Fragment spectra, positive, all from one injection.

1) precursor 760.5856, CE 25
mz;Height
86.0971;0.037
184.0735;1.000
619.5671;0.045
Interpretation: PC 34:1, C42H82NO8P, [M+H]+; phosphatidylcholine by its class-specific fragments. Sum composition; the individual chains are not resolved. RT 676 s.
Annotated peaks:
  m/z 184.0735 C5H15NO4P+
  m/z 619.5671 C40H75O4+

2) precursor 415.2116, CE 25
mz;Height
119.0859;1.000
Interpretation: The ion is C24H31O6+. RT 677 s.
Chance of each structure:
  Schizandrin, COc1cc2c(c(OC)c1OC)-c1c(cc(OC)c(OC)c1OC)CC(C)(O)C(C)C2 as [M+H-H2O]+ (0.27)
  CCc1ccc(C2OC3COC(c4ccc(CC)cc4)OC3C(C(O)CO)O2)cc1 as [M+H]+ (0.04)
  Dimethyldibenzylidene sorbitol, Cc1ccc(C2OC3COC(c4ccc(C)c(C)c4)OC3C(C(O)CO)O2)cc1C as [M+H]+ (0.03)
  something else (0.66)
Annotated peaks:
  m/z 119.0859 C9H11+

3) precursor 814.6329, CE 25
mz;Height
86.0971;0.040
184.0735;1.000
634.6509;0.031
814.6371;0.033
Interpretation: phosphatidylcholine; PC 38:2; C46H88NO8P; [M+H]+. Sum composition; the individual chains are not resolved. RT 676 s.
Annotated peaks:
  m/z 184.0735 C5H15NO4P+
  m/z 814.6371 precursor

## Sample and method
Mass spectrometer: Thermo Q Exactive Orbitrap
Method: positive ion mode
Run type: pooled QC
This injection: material: Renal cancer cells (RCC4); chromatography: Reversed phase; ACQUITY UPLC CSH C18 (150 x 2.1mm,1.7um); sample source: Renal cancer cells (RCC4) Factor Value[Ion
Dataset: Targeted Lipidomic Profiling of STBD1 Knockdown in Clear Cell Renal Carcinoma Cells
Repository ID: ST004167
